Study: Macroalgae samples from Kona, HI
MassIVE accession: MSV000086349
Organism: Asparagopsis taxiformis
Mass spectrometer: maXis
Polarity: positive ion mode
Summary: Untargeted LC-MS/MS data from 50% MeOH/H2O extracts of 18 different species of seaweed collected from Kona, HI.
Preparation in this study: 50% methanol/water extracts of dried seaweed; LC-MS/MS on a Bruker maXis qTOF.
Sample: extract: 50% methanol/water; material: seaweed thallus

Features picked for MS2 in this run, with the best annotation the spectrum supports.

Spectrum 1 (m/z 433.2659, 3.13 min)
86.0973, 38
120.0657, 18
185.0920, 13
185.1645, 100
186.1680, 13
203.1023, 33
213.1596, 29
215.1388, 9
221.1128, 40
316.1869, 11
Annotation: Ion C19H37N4O7+, likely [M+H]+ of C19H36N4O7; structure open. Class: Polypeptides. Confidence 0.99.
Peaks:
- 316.1869 C14H26N3O5+
- 221.1128 C8H17N2O5+
- 215.1388 C10H19N2O3+
- 213.1596 C11H21N2O2+
- 203.1023 C8H15N2O4+
- 185.1645 C10H21N2O+
- 185.0920 C8H13N2O3+
- 120.0657 C4H10NO3+
- 86.0973 C5H12N+

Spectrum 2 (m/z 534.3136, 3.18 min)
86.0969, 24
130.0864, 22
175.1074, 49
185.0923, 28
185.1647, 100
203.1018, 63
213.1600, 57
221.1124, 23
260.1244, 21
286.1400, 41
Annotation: Ion C23H44N5O9+, likely [M+H]+ of C23H43N5O9; structure open. Confidence 0.99.
Possible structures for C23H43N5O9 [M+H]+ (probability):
- CC(C)CC(NC(=O)C(N)C(C)C)C(=O)NC(C(=O)NC(C(=O)NC(C(=O)O)C(C)O)C(C)O)C(C)O (in silico) (9%)
- CCC(C)C(NC(=O)C(N)C(C)C)C(=O)NC(C(=O)NC(C(=O)NC(C(=O)O)C(C)O)C(C)O)C(C)O (in silico) (3%)
- not listed (88%)
Peaks:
- 286.1400 C12H20N3O5+
- 260.1244 C10H18N3O5+
- 213.1600 C11H21N2O2+
- 185.1647 C10H21N2O+
- 185.0923 C8H13N2O3+
- 175.1074 C7H15N2O3+
- 130.0864 C6H12NO2+
- 86.0969 C5H12N+

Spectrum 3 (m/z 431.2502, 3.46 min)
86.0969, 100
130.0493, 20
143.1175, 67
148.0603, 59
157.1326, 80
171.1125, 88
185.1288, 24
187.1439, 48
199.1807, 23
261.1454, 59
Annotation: Ion C19H35N4O7+, likely [M+H]+ of C19H34N4O7; structure open. Class: Polypeptides. Confidence 0.98.
Peaks:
- 261.1454 C11H21N2O5+
- 199.1807 C11H23N2O+
- 187.1439 C9H19N2O2+
- 185.1288 C9H17N2O2+
- 171.1125 C8H15N2O2+
- 148.0603 C5H10NO4+
- 143.1175 C7H15N2O+
- 130.0493 C5H8NO3+
- 86.0969 C5H12N+

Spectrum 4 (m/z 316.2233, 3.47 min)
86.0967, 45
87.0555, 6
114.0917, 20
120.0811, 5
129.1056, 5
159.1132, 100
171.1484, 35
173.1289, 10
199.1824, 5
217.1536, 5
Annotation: Ion C15H30N3O4+, likely [M+H]+ of C15H29N3O4; structure open. Confidence 0.94.
Peaks:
- 173.1289 C8H17N2O2+
- 159.1132 C7H15N2O2+
- 120.0811 C8H10N+
- 114.0917 C6H12NO+
- 87.0555 C3H7N2O+
- 86.0967 C5H12N+

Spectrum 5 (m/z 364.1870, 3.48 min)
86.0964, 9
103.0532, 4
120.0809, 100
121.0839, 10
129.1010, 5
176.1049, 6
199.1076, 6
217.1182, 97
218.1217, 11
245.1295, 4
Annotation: Ion C18H26N3O5+, likely [M+H]+ of C18H25N3O5; structure open. Confidence 0.97.
Possible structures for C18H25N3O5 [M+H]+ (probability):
- Phe-Pro-Thr, CC(O)C(NC(=O)C1CCCN1C(=O)C(N)Cc1ccccc1)C(=O)O (49%)
- Phe-Thr-Pro, CC(O)C(NC(=O)C(N)Cc1ccccc1)C(=O)N1CCCC1C(=O)O (3%)
- not listed (48%)
Peaks:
- 217.1182 C9H17N2O4+
- 199.1076 C9H15N2O3+
- 120.0809 C8H10N+
- 86.0964 C5H12N+

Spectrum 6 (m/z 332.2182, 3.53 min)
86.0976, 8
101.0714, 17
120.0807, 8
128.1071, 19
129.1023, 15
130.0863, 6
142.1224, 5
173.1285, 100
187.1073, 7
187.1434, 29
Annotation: Ion C15H30N3O5+, likely [M+H]+ of C15H29N3O5; structure open. Confidence 0.95.
Possible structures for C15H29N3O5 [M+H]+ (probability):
- Thr-Val-Ile, CCC(C)C(NC(=O)C(NC(=O)C(N)C(C)O)C(C)C)C(=O)O (13%)
- Thr-Val-Leu, CC(C)CC(NC(=O)C(NC(=O)C(N)C(C)O)C(C)C)C(=O)O (11%)
- not listed (76%)
Peaks:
- 187.1073 C8H15N2O3+
- 173.1285 C8H17N2O2+
- 142.1224 C8H16NO+
- 130.0863 C6H12NO2+
- 129.1023 C6H13N2O+
- 128.1071 C7H14NO+
- 120.0807 C8H10N+
- 101.0714 C4H9N2O+
- 86.0976 C5H12N+

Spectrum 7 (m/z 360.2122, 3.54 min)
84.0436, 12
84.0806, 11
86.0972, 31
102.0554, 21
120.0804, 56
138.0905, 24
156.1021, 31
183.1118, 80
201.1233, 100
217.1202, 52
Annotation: Ion C16H30N3O6+, likely [M+H]+ of C16H29N3O6; structure open. Confidence 0.92.
Peaks:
- 201.1233 C9H17N2O3+
- 156.1021 C8H14NO2+
- 120.0804 C8H10N+
- 102.0554 C4H8NO2+
- 86.0972 C5H12N+
- 84.0806 C5H10N+
- 84.0436 C4H6NO+

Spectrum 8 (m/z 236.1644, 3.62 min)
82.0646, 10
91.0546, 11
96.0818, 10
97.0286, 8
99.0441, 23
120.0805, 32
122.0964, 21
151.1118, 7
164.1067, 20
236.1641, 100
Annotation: Composition C14H22NO2+; not identified further. Confidence 0.97.
Peaks:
- 236.1641 precursor
- 164.1067 C10H14NO+
- 151.1118 C10H15O+
- 122.0964 C8H12N+
- 120.0805 C8H10N+
- 99.0441 C5H7O2+
- 97.0286 C5H5O2+
- 96.0818 C6H10N+
- 91.0546 C7H7+
- 82.0646 C5H8N+

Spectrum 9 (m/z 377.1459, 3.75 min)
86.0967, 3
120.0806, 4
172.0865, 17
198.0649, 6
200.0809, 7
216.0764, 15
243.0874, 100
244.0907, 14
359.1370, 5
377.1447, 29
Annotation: C17H20N4O6, seen as [M+H]+; assigned to Riboflavin, Cc1cc2nc3c(=O)[nH]c(=O)nc-3n(CC(O)C(O)C(O)CO)c2cc1C. Class: Pteridines and derivatives. Confidence 0.95.
Possible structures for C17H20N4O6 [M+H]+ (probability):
- Riboflavin, Cc1cc2nc3c(=O)[nH]c(=O)nc-3n(CC(O)C(O)C(O)CO)c2cc1C (95%)
- not listed (5%)
Peaks:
- 377.1447 precursor
- 359.1370 C17H19N4O5+
- 216.0764 C11H10N3O2+
- 172.0865 C10H10N3+
- 120.0806 C8H10N+

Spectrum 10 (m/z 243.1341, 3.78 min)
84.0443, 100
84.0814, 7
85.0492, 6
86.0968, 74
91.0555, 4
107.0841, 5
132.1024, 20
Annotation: Composition C11H19N2O4+; not identified further. Class: Carboxylic acids and derivatives. Confidence 1.00.
Peaks:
- 132.1024 C6H14NO2+
- 86.0968 C5H12N+
- 84.0814 C5H10N+
- 84.0443 C4H6NO+

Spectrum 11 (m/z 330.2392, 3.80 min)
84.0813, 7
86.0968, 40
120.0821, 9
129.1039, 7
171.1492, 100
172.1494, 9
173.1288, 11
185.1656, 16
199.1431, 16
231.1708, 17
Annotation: Ion C16H32N3O4+, likely [M+H]+ of C16H31N3O4; structure open. Confidence 0.95.
Possible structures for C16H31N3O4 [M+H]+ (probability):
- Val-Val-Ile, CCC(C)C(NC(=O)C(NC(=O)C(N)C(C)C)C(C)C)C(=O)O (25%)
- Val-Val-Leu, CC(C)CC(NC(=O)C(NC(=O)C(N)C(C)C)C(C)C)C(=O)O (16%)
- not listed (59%)
Peaks:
- 231.1708 C11H23N2O3+
- 185.1656 C10H21N2O+
- 173.1288 C8H17N2O2+
- 171.1492 C9H19N2O+
- 86.0968 C5H12N+
- 84.0813 C5H10N+

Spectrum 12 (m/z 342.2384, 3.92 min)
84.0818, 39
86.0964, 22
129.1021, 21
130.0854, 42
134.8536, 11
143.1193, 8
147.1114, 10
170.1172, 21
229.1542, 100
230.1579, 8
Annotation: Ion C17H32N3O4+, likely [M+H]+ of C17H31N3O4; structure open. Confidence 0.90.
Possible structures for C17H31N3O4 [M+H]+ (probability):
- diprotin A, CCC(C)C(N)C(=O)N1CCCC1C(=O)NC(C(=O)O)C(C)CC (13%)
- not listed (87%)
Peaks:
- 229.1542 C11H21N2O3+
- 170.1172 C9H16NO2+
- 129.1021 C6H13N2O+
- 86.0964 C5H12N+
- 84.0818 C5H10N+

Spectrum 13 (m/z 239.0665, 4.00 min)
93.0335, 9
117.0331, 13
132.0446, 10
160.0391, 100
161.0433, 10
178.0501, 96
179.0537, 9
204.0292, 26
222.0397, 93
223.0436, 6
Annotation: Ion C10H11N2O5+, likely [M+NH4]+ of C10H7NO5; structure open. Confidence 0.84.
Peaks:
- 222.0397 C10H8NO5+
- 204.0292 C10H6NO4+
- 178.0501 C9H8NO3+
- 160.0391 C9H6NO2+
- 132.0446 C8H6NO+
- 117.0331 C8H5O+
- 93.0335 C6H5O+

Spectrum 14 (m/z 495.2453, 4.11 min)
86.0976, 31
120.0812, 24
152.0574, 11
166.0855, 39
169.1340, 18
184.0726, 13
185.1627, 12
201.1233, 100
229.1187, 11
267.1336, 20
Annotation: Ion C23H35N4O8+, likely [M+H]+ of C23H34N4O8; structure open. Class: Polypeptides. Confidence 0.95.
Peaks:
- 267.1336 C13H19N2O4+
- 229.1187 C10H17N2O4+
- 201.1233 C9H17N2O3+
- 184.0726 C7H10N3O3+
- 169.1340 C9H17N2O+
- 166.0855 C7H10N4O+•
- 152.0574 C7H8N2O2+•
- 120.0812 C8H10N+

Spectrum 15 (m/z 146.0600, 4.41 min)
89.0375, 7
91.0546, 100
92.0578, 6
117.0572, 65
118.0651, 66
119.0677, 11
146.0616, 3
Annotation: Composition C9H8NO+; not identified further. Confidence 1.00.
Peaks:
- 146.0616 precursor
- 118.0651 C8H8N+
- 117.0572 C8H7N+•
- 91.0546 C7H7+

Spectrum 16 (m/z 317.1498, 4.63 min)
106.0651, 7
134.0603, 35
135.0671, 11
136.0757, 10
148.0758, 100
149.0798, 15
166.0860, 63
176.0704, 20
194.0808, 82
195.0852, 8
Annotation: Ion C17H21N2O4+, likely [M+H]+ of C17H20N2O4; structure open. Confidence 0.86.
Possible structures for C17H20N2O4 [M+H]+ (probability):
- Cc1c(C=O)[nH]c(Cc2[nH]c(C=O)c(C)c2CCC(=O)O)c1C (in silico) (13%)
- Cc1c(C=O)[nH]c(Cc2[nH]c(C=O)c(CCC(=O)O)c2C)c1C (in silico) (3%)
- not listed (84%)
Peaks:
- 194.0808 C10H12NO3+
- 176.0704 C10H10NO2+
- 166.0860 C9H12NO2+
- 148.0758 C9H10NO+
- 136.0757 C8H10NO+
- 134.0603 C8H8NO+
- 106.0651 C7H8N+

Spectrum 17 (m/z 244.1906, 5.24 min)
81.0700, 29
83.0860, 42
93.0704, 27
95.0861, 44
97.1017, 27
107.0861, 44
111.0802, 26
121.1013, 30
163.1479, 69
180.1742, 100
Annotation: Ion C13H26NO3+, likely [M+H]+ of C13H25NO3; structure open. Class: Fatty Acyls. Confidence 0.98.
Possible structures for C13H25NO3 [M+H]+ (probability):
- 13-amino-13-oxotridecanoic acid, NC(=O)CCCCCCCCCCCC(=O)O (in silico) (14%)
- not listed (86%)
Peaks:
- 180.1742 C12H22N+
- 163.1479 C12H19+
- 121.1013 C9H13+
- 111.0802 C7H11O+
- 107.0861 C8H11+
- 97.1017 C7H13+
- 95.0861 C7H11+
- 93.0704 C7H9+
- 83.0860 C6H11+
- 81.0700 C6H9+

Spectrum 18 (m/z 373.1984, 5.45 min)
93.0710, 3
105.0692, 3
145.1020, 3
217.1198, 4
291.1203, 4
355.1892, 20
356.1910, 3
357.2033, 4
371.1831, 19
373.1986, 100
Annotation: Composition C20H30NaO5+; not identified further. Confidence 0.91.
Peaks:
- 373.1986 precursor
- 355.1892 C20H28NaO4+
- 291.1203 C14H20NaO5+
- 217.1198 C12H18NaO2+
- 145.1020 C11H13+
- 105.0692 C8H9+
- 93.0710 C7H9+

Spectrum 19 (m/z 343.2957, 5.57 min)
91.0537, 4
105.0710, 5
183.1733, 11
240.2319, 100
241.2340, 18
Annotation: Composition C19H39N2O3+; not identified further. Class: Carboxylic acids and derivatives. Confidence 1.00.
Peaks:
- 240.2319 C15H30NO+
- 105.0710 C8H9+
- 91.0537 C7H7+

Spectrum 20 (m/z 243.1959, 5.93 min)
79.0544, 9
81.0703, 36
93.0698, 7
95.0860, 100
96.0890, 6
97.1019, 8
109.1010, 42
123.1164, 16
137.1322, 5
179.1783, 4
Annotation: Composition C14H27O3+; not identified further. Confidence 1.00.
Peaks:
- 137.1322 C10H17+
- 123.1164 C9H15+
- 109.1010 C8H13+
- 97.1019 C7H13+
- 95.0860 C7H11+
- 93.0698 C7H9+
- 81.0703 C6H9+
- 79.0544 C6H7+
